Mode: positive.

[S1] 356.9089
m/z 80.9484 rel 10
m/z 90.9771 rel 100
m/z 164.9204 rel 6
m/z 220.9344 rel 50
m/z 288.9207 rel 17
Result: Not annotated. RT = 3.8 min

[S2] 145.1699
m/z 72.0814 rel 6 annotation C4H10N+ loss of C4H11N
m/z 84.9602 rel 10
m/z 100.0761 rel 4
m/z 100.1124 rel 100 annotation C6H14N+ loss of C2H7N
m/z 101.1158 rel 8
m/z 103.9560 rel 8
m/z 121.9662 rel 24
m/z 123.9645 rel 13
Result: Likely formula C8H20N2 ([M+H]+, ion C8H21N2+). Estimated probability 0.93. RT = 2.5 min.
Possible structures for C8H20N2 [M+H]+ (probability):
- N,N'-diethylbutane-1,4-diamine, CCNCCCCNCC (28%)
- something else (72%)

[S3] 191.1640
m/z 57.0706 rel 21 annotation C4H9+
m/z 59.0499 rel 100 annotation C3H7O+
m/z 100.0246 rel 5
m/z 110.0089 rel 5
m/z 128.0193 rel 36
m/z 129.0199 rel 4
Result: Likely formula C10H22O3 ([M+H]+, ion C10H23O3+). Likely class: Organooxygen compounds. Estimated probability 0.92. RT = 3.6 min.
Possible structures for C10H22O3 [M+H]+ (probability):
- 1-(1-butoxypropan-2-yloxy)propan-2-ol, CCCCOCC(C)OCC(C)O (27%)
- 2-(2-butoxypropoxy)propan-1-ol, CCCCOC(C)COC(C)CO (5%)
- 3-(3-butoxypropoxy)propan-1-ol, CCCCOCCCOCCCO (in silico) (3%)
- 1-(2-butoxypropoxy)propan-2-ol, CCCCOC(C)COCC(C)O (3%)
- something else (62%)

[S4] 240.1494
m/z 106.0654 rel 4 annotation C7H8N+ (piece *Nc1ccccc1C)
m/z 108.0810 rel 20 annotation C7H10N+ (piece *Nc1ccccc1C)
m/z 109.0844 rel 2
m/z 133.0760 rel 19 annotation C8H9N2+ (piece *C(N)=Nc1ccccc1C)
m/z 134.0792 rel 2
m/z 159.9693 rel 1
m/z 223.1228 rel 7 annotation C15H15N2+ loss of NH3
m/z 224.1262 rel 1
m/z 240.1492 rel 100 annotation precursor
Result: C15H17N3, seen as [M+H]+. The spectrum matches Ditolylguanidine, Cc1ccccc1N=C(N)Nc1ccccc1C (MSI level 2). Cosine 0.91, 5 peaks. RT = 2.9 min

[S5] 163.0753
m/z 84.9601 rel 4
m/z 89.0601 rel 6
m/z 100.0247 rel 7
m/z 105.0338 rel 100 annotation C7H5O+ loss of C3H6O
m/z 106.0372 rel 6
m/z 124.0869 rel 5
m/z 163.0752 rel 33 annotation precursor
Result: Composition C10H11O2+; not identified further. Estimated probability 0.99. RT = 3.9 min.
Possible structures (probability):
- Benzoylacetone, CC(=O)CC(=O)c1ccccc1 as [M+H]+ (23%)
- Allyl benzoate, C=CCOC(=O)c1ccccc1 as [M+H]+ (6%)
- 3-hydroxypropyl benzoate, O=C(OCCCO)c1ccccc1 as [M+H-H2O]+ (3%)
- something else (68%)

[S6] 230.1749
m/z 69.0705 rel 7 annotation C5H9+
m/z 81.0706 rel 5 annotation C6H9+
m/z 83.0859 rel 7 annotation C6H11+
m/z 93.0704 rel 6 annotation C7H9+
m/z 97.0652 rel 4 annotation C6H9O+
m/z 107.0859 rel 4 annotation C8H11+
m/z 121.1015 rel 4 annotation C9H13+
m/z 149.1324 rel 21 annotation C11H17+ loss of CH7NO3
m/z 159.1172 rel 4 annotation C12H15+ loss of H9NO3
m/z 166.1589 rel 25 annotation C11H20N+ loss of CH2O2 + H2O
m/z 167.1429 rel 10 annotation C11H19O+ loss of CH5NO2
m/z 184.1697 rel 6 annotation C11H22NO+ loss of CH2O2
m/z 194.1538 rel 11 annotation C12H20NO+ loss of 2 H2O
m/z 195.1381 rel 6 annotation C12H19O2+ loss of H2O + NH3
m/z 212.1643 rel 100 annotation C12H22NO2+ loss of H2O
m/z 213.1676 rel 19
Result: Likely formula C12H23NO3 ([M+H]+, ion C12H24NO3+). Estimated probability 0.96. RT = 3.5 min.
Possible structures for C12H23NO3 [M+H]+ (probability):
- 12-amino-12-oxododecanoic acid, NC(=O)CCCCCCCCCCC(=O)O (in silico) (21%)
- something else (79%)

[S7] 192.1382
m/z 100.0760 rel 6 annotation C5H10NO+ loss of C7H8
m/z 119.0492 rel 100 annotation C8H7O+ loss of C4H11N
m/z 120.0525 rel 10
m/z 128.0193 rel 17
m/z 135.0439 rel 6
m/z 192.1381 rel 77 annotation precursor
Result: Composition C12H18NO+; not identified further. Estimated probability 1.00. RT = 3.9 min

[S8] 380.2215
m/z 91.0547 rel 41 annotation C7H7+
m/z 92.0579 rel 4
m/z 151.0753 rel 3 annotation C9H11O2+
m/z 172.1119 rel 3 annotation C12H14N+
m/z 243.1376 rel 5 annotation C16H19O2+
m/z 273.1483 rel 3 annotation C17H21O3+
m/z 288.1592 rel 3 annotation C17H22NO3+ loss of C7H8
m/z 362.2111 rel 3 annotation C24H28NO2+ loss of H2O
m/z 380.2216 rel 100 annotation precursor
Result: Composition C24H30NO3+; not identified further. Likely class: Piperidines. Estimated probability 1.00. RT = 3.3 min

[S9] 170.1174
m/z 58.0659 rel 10 annotation C3H8N+
m/z 72.0450 rel 65 annotation C3H6NO+ loss of C6H10O
m/z 72.0814 rel 9 annotation C4H10N+ loss of C5H6O2
m/z 88.9530 rel 11
m/z 89.0713 rel 21
m/z 89.9404 rel 10
m/z 99.0808 rel 100 annotation C6H11O+ loss of C3H5NO
m/z 100.0841 rel 5
m/z 100.1124 rel 75 annotation C6H14N+ loss of C3H2O2
m/z 107.9507 rel 8
m/z 112.0758 rel 9 annotation C6H10NO+ loss of C3H6O
m/z 113.1075 rel 10
m/z 124.1122 rel 8 annotation C8H14N+ loss of CH2O2
m/z 125.1073 rel 6
m/z 125.9610 rel 6
m/z 130.0080 rel 6
m/z 130.9664 rel 41
m/z 142.1463 rel 52
m/z 147.0251 rel 4
m/z 148.0183 rel 7
m/z 148.9769 rel 51
m/z 170.1174 rel 7 annotation precursor
Result: Likely formula C9H15NO2 ([M+H]+, ion C9H16NO2+). Estimated probability 0.93. RT = 2.0 min.
Possible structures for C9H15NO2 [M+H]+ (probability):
- Diacetone acrylamide, C=CC(=O)NC(C)(C)CC(C)=O (24%)
- N-prop-2-enoylhexanamide, C=CC(=O)NC(=O)CCCCC (5%)
- something else (71%)

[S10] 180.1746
m/z 107.0859 rel 5 annotation C8H11+ loss of C4H11N
m/z 111.9685 rel 12
m/z 129.9789 rel 4
m/z 163.1480 rel 100 annotation C12H19+ loss of NH3
m/z 164.1514 rel 14
m/z 180.1745 rel 30 annotation precursor
Result: Composition C12H22N+; not identified further. Estimated probability 1.00. RT = 3.1 min

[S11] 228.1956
m/z 55.0550 rel 16 annotation C4H7+
m/z 67.0549 rel 27 annotation C5H7+
m/z 69.0705 rel 20 annotation C5H9+
m/z 81.0704 rel 41 annotation C6H9+
m/z 83.0860 rel 40 annotation C6H11+
m/z 93.0703 rel 11 annotation C7H9+
m/z 95.0859 rel 100 annotation C7H11+
m/z 96.0892 rel 8
m/z 97.0651 rel 9 annotation C6H9O+
m/z 97.1015 rel 30 annotation C7H13+
m/z 109.1014 rel 63 annotation C8H13+
m/z 111.0806 rel 10 annotation C7H11O+
m/z 119.0856 rel 17 annotation C9H11+
m/z 133.1011 rel 21 annotation C10H13+ loss of C3H13NO2
m/z 137.0960 rel 8
m/z 147.1167 rel 13 annotation C11H15+ loss of C2H11NO2
m/z 151.1480 rel 11 annotation C11H19+ loss of C2H7NO2
m/z 175.1479 rel 64 annotation C13H19+ loss of 2 H2O + NH3
m/z 176.1513 rel 10
m/z 193.1585 rel 28 annotation C13H21O+ loss of H2O + NH3
m/z 211.1689 rel 8 annotation C13H23O2+ loss of NH3
m/z 228.1955 rel 12 annotation precursor
Result: Composition C13H26NO2+; not identified further. Likely class: Fatty Acyls. Estimated probability 1.00. RT = 4.1 min

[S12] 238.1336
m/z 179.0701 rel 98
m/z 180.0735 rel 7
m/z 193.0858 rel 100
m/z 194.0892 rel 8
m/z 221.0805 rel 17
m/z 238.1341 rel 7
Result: Unassigned. RT = 3.4 min

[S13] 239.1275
m/z 59.0499 rel 86 annotation C3H7O+
m/z 80.9484 rel 7
m/z 90.9772 rel 8
m/z 100.1125 rel 6
m/z 105.0338 rel 100 annotation C7H5O+
m/z 106.0373 rel 11
m/z 117.0913 rel 7 annotation C6H13O2+
m/z 123.0442 rel 5 annotation C7H7O2+
m/z 163.0752 rel 96 annotation C10H11O2+ loss of C3H8O2
m/z 164.0788 rel 13
Result: Likely formula C13H18O4 ([M+H]+, ion C13H19O4+). Estimated probability 0.98. RT = 3.9 min.
Possible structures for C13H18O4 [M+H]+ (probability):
- 1-(1-hydroxypropan-2-yloxy)propan-2-yl benzoate, CC(CO)OCC(C)OC(=O)c1ccccc1 (5%)
- 3-(3-hydroxypropoxy)propyl benzoate, O=C(OCCCOCCCO)c1ccccc1 (4%)
- 1-(2-hydroxypropoxy)propan-2-yl benzoate, CC(O)COCC(C)OC(=O)c1ccccc1 (3%)
- something else (88%)

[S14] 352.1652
m/z 80.9484 rel 26
m/z 90.9771 rel 19
m/z 120.0809 rel 100 annotation C8H10N+
m/z 121.0844 rel 14
m/z 175.0863 rel 9 annotation C10H11N2O+
m/z 188.0705 rel 54 annotation C11H10NO2+
m/z 189.0737 rel 8
m/z 205.0971 rel 38 annotation C11H13N2O2+
m/z 206.1001 rel 4
m/z 352.1651 rel 14 annotation precursor
Result: C20H21N3O3, [M+H]+: H-phe-trp-oh or an isomer (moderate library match). c1ccc(CC(N)C(=O)NC(Cc2c[nH]c3ccccc23)C(=O)O)cc1. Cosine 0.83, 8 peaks. RT = 2.9 min

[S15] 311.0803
m/z 92.0498 rel 17 annotation C6H6N+
m/z 108.0446 rel 32 annotation C6H6NO+
m/z 154.0609 rel 3 annotation C6H8N3O2+
m/z 155.0688 rel 4
m/z 156.0111 rel 59 annotation C6H6NO2S+
m/z 156.0766 rel 71 annotation C6H10N3O2+
m/z 157.0147 rel 4
m/z 157.0799 rel 5
m/z 218.0227 rel 10 annotation C6H8N3O4S+ loss of C6H7N
m/z 230.0795 rel 3
m/z 245.1029 rel 19 annotation C12H13N4O2+ loss of H2O2S
m/z 311.0803 rel 100 annotation precursor
Result: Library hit: Sulfadimethoxine; C12H14N4O4S; [M+H]+; COc1cc(NS(=O)(=O)c2ccc(N)cc2)nc(OC)n1. The spectrum does not separate it from Sulfadoxine (COc1ncnc(NS(=O)(=O)c2ccc(N)cc2)c1OC). RT = 3.4 min

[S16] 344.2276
m/z 80.9484 rel 8
m/z 89.0602 rel 100 annotation C4H9O2+ (piece *CCOCCO)
m/z 89.1170 rel 4
m/z 90.0635 rel 4
m/z 90.9771 rel 14
m/z 121.8772 rel 5
m/z 124.8703 rel 4
m/z 133.0859 rel 68 annotation C6H13O3+ (piece *CCOCCOCCO)
m/z 177.1120 rel 12 annotation C8H17O4+ (piece *CCOCCOCCOCCO)
m/z 327.2004 rel 27
m/z 328.2041 rel 6
Result: C14H30O8, seen as [M+NH4]+; assigned to heptaethylene glycol, OCCOCCOCCOCCOCCOCCOCCO. Likely class: Organooxygen compounds. Estimated probability 0.94. RT = 2.2 min.
Possible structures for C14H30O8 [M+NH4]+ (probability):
- heptaethylene glycol, OCCOCCOCCOCCOCCOCCOCCO (94%)
- something else (6%)

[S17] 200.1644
m/z 67.0549 rel 33 annotation C5H7+
m/z 69.0705 rel 21 annotation C5H9+
m/z 71.0498 rel 24 annotation C4H7O+
m/z 81.0704 rel 100 annotation C6H9+
m/z 85.0653 rel 56 annotation C5H9O+
m/z 95.0859 rel 89 annotation C7H11+
m/z 99.0809 rel 10 annotation C6H11O+
m/z 105.0702 rel 13 annotation C8H9+ loss of C3H13NO2
m/z 119.0856 rel 13 annotation C9H11+ loss of C2H11NO2
m/z 121.1012 rel 13 annotation C9H13+ loss of C2H9NO2
m/z 123.1169 rel 17 annotation C9H15+ loss of C2H7NO2
m/z 128.1435 rel 13
m/z 128.9508 rel 33
m/z 131.9742 rel 36
m/z 132.9693 rel 13
m/z 146.9611 rel 11
m/z 147.1167 rel 49 annotation C11H15+ loss of 2 H2O + NH3
m/z 149.9845 rel 10
m/z 158.9615 rel 11
m/z 159.9691 rel 15
m/z 165.1272 rel 33 annotation C11H17O+ loss of H2O + NH3
m/z 183.1378 rel 16 annotation C11H19O2+ loss of NH3
Result: Composition C11H22NO2+; not identified further. Estimated probability 0.96. RT = 3.4 min

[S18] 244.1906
m/z 81.0704 rel 11 annotation C6H9+
m/z 83.0860 rel 9 annotation C6H11+
m/z 95.0859 rel 8 annotation C7H11+
m/z 97.1015 rel 6 annotation C7H13+
m/z 107.0858 rel 7 annotation C8H11+
m/z 121.1013 rel 6 annotation C9H13+
m/z 163.1479 rel 17 annotation C12H19+ loss of CH7NO3
m/z 173.1323 rel 5 annotation C13H17+ loss of H9NO3
m/z 180.1745 rel 31 annotation C12H22N+ loss of CH2O2 + H2O
m/z 181.1585 rel 6 annotation C12H21O+ loss of CH5NO2
m/z 181.1779 rel 4
m/z 198.1851 rel 6 annotation C12H24NO+ loss of CH2O2
m/z 208.1694 rel 12 annotation C13H22NO+ loss of 2 H2O
m/z 226.1799 rel 100 annotation C13H24NO2+ loss of H2O
m/z 227.1833 rel 16
Result: Likely formula C13H25NO3 ([M+H]+, ion C13H26NO3+). Estimated probability 0.98. RT = 3.8 min.
Possible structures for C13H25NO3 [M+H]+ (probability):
- 13-amino-13-oxotridecanoic acid, NC(=O)CCCCCCCCCCCC(=O)O (in silico) (21%)
- something else (79%)

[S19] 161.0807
m/z 59.0499 rel 14 annotation C3H7O+
m/z 101.0600 rel 100 annotation C5H9O2+ loss of C2H4O2
m/z 102.0634 rel 6
m/z 129.0546 rel 47 annotation C6H9O3+ loss of CH4O
Result: Likely formula C7H12O4 ([M+H]+, ion C7H13O4+). Estimated probability 1.00. RT = 2.7 min.
Possible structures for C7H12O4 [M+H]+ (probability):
- Dimethyl glutarate, COC(=O)CCCC(=O)OC (37%)
- Methyl hexanedioate, COC(=O)CCCCC(=O)O (4%)
- dimethyl 2-methylbutanedioate, COC(=O)CC(C)C(=O)OC (3%)
- something else (56%)

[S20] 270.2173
m/z 81.0704 rel 4 annotation C6H9+
m/z 210.1850 rel 100 annotation C13H24NO+ loss of CH4N2O
m/z 211.1883 rel 15
m/z 227.2115 rel 21 annotation C13H27N2O+ loss of HNCO
Result: Likely formula C14H27N3O2 ([M+H]+, ion C14H28N3O2+). Estimated probability 0.90. RT = 3.3 min

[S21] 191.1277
m/z 73.0654 rel 94 annotation C4H9O+
m/z 74.0688 rel 5
m/z 100.0247 rel 7
m/z 101.0600 rel 100 annotation C5H9O2+ loss of C4H10O2
m/z 102.0634 rel 5
m/z 105.9633 rel 5
m/z 110.0088 rel 7
m/z 128.0193 rel 75
m/z 129.0202 rel 5
m/z 133.0646 rel 7
m/z 146.0297 rel 9
m/z 168.9460 rel 6
Result: Likely formula C9H18O4 ([M+H]+, ion C9H19O4+). Estimated probability 0.96. RT = 3.0 min.
Possible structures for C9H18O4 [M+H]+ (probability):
- 1-(1-methoxypropan-2-yloxy)propan-2-yl acetate, COCC(C)OCC(C)OC(C)=O (35%)
- something else (65%)

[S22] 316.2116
m/z 62.0608 rel 5 annotation C2H8NO+
m/z 81.0704 rel 5 annotation C6H9+
m/z 102.0916 rel 100 annotation C5H12NO+
m/z 103.0949 rel 5
m/z 115.0392 rel 4 annotation C5H7O3+
m/z 123.1169 rel 21 annotation C9H15+
m/z 128.1069 rel 4 annotation C7H14NO+
m/z 316.2113 rel 40 annotation precursor
Result: Likely formula C16H29NO5 ([M+H]+, ion C16H30NO5+). Likely class: Fatty Acyls. Estimated probability 0.91. RT = 2.0 min.
Possible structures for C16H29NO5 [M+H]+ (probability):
- COC(=O)CCC(=O)OCCN1C(C)(C)CC(O)CC1(C)C (11%)
- CC1(C)CC(OC(=O)CCCC(=O)O)CC(C)(C)N1CCO (in silico) (3%)
- COC(=O)CCC(=O)OC1CC(C)(C)N(CCO)C(C)(C)C1 (in silico) (3%)
- something else (83%)

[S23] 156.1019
m/z 67.0549 rel 26 annotation C5H7+ loss of C3H7NO2
m/z 78.9976 rel 8
m/z 93.0703 rel 9 annotation C7H9+ loss of CH5NO2
m/z 95.0859 rel 30 annotation C7H11+ loss of CH3NO2
m/z 97.0080 rel 23
m/z 106.9922 rel 48
m/z 111.0807 rel 9 annotation C7H11O+ loss of CH3NO
m/z 111.9685 rel 8
m/z 125.0026 rel 52
m/z 126.9555 rel 5
m/z 139.0753 rel 100 annotation C8H11O2+ loss of NH3
m/z 140.0787 rel 10
m/z 156.1018 rel 19 annotation precursor
Result: Composition C8H14NO2+; not identified further. Estimated probability 0.98. RT = 2.1 min

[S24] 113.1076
m/z 55.0551 rel 5 annotation C4H7+ loss of C2H6N2
m/z 56.0503 rel 7 annotation C3H6N+ loss of C3H7N
m/z 58.0659 rel 9 annotation C3H8N+ loss of C3H5N
m/z 68.0501 rel 7 annotation C4H6N+ loss of C2H7N
m/z 70.0658 rel 83 annotation C4H8N+ loss of C2H5N
m/z 71.0297 rel 16
m/z 71.0691 rel 4
m/z 72.0814 rel 33 annotation C4H10N+ loss of C2H3N
m/z 72.9377 rel 17
m/z 79.0548 rel 6
m/z 80.0348 rel 5
m/z 85.0765 rel 6 annotation C4H9N2+ loss of C2H4
m/z 90.9482 rel 7
m/z 96.0811 rel 100 annotation C6H10N+ loss of NH3
m/z 97.0845 rel 6
m/z 113.1075 rel 47 annotation precursor
Result: Composition C6H13N2+; not identified further. Estimated probability 1.00. RT = 3.8 min

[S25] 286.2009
m/z 60.0815 rel 11 annotation C3H10N+
m/z 85.0289 rel 100 annotation C4H5O2+
m/z 86.0322 rel 5
m/z 90.9771 rel 4
m/z 97.1015 rel 5 annotation C7H13+
m/z 227.1277 rel 12 annotation C12H19O4+ loss of C3H9N
m/z 286.2008 rel 48 annotation precursor
Result: Composition C15H28NO4+; not identified further. Estimated probability 1.00. RT = 3.1 min

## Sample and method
Species: Homo sapiens
MS platform: Q Exactive
Material: blood plasma
Dataset: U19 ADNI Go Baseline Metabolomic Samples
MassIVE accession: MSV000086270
